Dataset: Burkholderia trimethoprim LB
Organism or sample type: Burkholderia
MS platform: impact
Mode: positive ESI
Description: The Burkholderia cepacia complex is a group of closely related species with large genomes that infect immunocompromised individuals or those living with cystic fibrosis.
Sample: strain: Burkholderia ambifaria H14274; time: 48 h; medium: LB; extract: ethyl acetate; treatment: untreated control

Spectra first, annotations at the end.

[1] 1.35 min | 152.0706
large (> 20 %) at m/z 77.038 [C6H5+ (C2H5NO2 lost)] 79.054 [C6H7+ (C2H3NO2 lost)] 107.049 [C7H7O+ (CH3NO lost)] 110.060 [C6H8NO+ (C2H2O lost)] 135.044 [C8H7O2+ (NH3 lost)] 152.071 [precursor].
medium (5–20 %) at m/z 92.049 [C6H6N+ (C2H4O2 lost)] 93.034 [C6H5O+ (C2H5NO lost)] 108.053.
small (≤ 5 %) at m/z 111.064.
[2] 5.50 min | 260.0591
large (> 20 %) at m/z 83.061 [C4H7N2+] 109.040 [C5H5N2O+] 127.050 178.006 [C9H5ClNO+ (C4H6N2 lost)] 180.003 260.059 [precursor].
medium (5–20 %) at m/z 110.044 179.009.
[3] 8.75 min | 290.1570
large (> 20 %) at m/z 173.083 [C11H11NO+•] 186.091 [C12H12NO+] 290.157 [precursor].
medium (5–20 %) at m/z 187.099 [C12H13NO+•] 200.108 [C13H14NO+ (C4H10S lost)] 242.156.
small (≤ 5 %) at m/z 174.086.
[4] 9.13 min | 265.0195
large (> 20 %) at m/z 178.006 [C9H5ClNO+ (C3H5NS lost)] 180.002.
medium (5–20 %) at m/z 88.021 [C3H6NS+] 121.064 179.009 265.020 [precursor].
small (≤ 5 %) at m/z 150.011 [C8H5ClN+].
[5] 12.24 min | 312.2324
large (> 20 %) at m/z 173.084 [C11H11NO+•] 186.091 [C12H12NO+] 312.232 [precursor].
medium (5–20 %) at m/z 174.087 187.097.
small (≤ 5 %) at m/z 144.080 [C10H10N+].
[6] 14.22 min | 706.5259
large (> 20 %) at m/z 162.076 [C6H12NO4+] 180.087 [C6H14NO5+] 222.097 [C8H16NO6+] 706.524 [precursor].
medium (5–20 %) at m/z 126.055 [C6H8NO2+] 144.067 163.148 [C12H19+] 191.181 204.087 [C8H14NO5+] 688.512 [C41H70NO7+ (H2O lost)].
small (≤ 5 %) at m/z 95.085 [C7H11+] 98.061 109.102 [C8H13+] 135.118 [C10H15+].
[7] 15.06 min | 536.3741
large (> 20 %) at m/z 150.055 [C8H8NO2+].
medium (5–20 %) at m/z 81.070 [C6H9+] 93.070 [C7H9+] 95.085 [C7H11+] 106.066 [C7H8N+] 107.086 [C8H11+] 133.100 [C10H13+] 134.060 [C8H8NO+] 135.117 [C10H15+] 151.057 190.085 [C11H12NO2+] 274.181 [C17H24NO2+] 500.352 [C34H46NO2+ (2 H2O lost)] 518.361 [C34H48NO3+ (H2O lost)] 519.364 536.373 [precursor].
small (≤ 5 %) at m/z 85.066 [C5H9O+] 127.076 [C7H11O2+].

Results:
1 (152.0706): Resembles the [M+H]+ spectrum of N1-Methyl-2-pyridone-5-carboxamide (Cn1cc(C(=N)O)ccc1=O, m/z 153.0659); the precursor differs by +CH -N. Formula C8H9NO2, [M+H]+. Treat the relationship as a lead only.
2 (260.0591): Likely formula C13H10ClN3O ([M+H]+, ion C13H11ClN3O+). (p = 0.98)
3 (290.1570): Likely formula C17H23NOS ([M+H]+, ion C17H24NOS+). Class: Quinolines and derivatives. (p = 0.96).
Possible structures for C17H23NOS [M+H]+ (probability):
0.16 CSCCCCCCc1cc(=O)c2ccccc2n1C (in silico)
0.06 CSCCCCCCc1[nH]c2ccccc2c(=O)c1C (in silico)
0.78 something else
4 (265.0195): Best formula C12H9ClN2OS as [M+H]+; not identified further.
5 (312.2324): Likely formula C21H29NO ([M+H]+, ion C21H30NO+). Class: Quinolines and derivatives.
Possible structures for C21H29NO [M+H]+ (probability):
0.15 CCCCCCC=CCCCc1cc(=O)c2ccccc2n1C (in silico)
0.10 CCCCCCCCC=CCc1[nH]c2ccccc2c(=O)c1C
0.75 something else
6 (706.5259): Level 3: related to the [M+H]+ ion of Bacteriohopanetetrol carbapseudopentose ether, CC(CCC(O)C(O)C(O)COC1C(N)C(O)C(O)C1(O)CO)C1CCC2(C)C1CCC1(C)C2CCC2C3(C)CCCC(C)(C)C3CCC21C, with -H2 (-2.0157 Da). Likely C41H71NO8, observed as [M+H]+. Most simply two fewer hydrogens (one more ring or double bond), position undetermined. The link is tentative.
7 (536.3741): Formula only (level 4): ion C34H50NO4+; adduct uncertain.
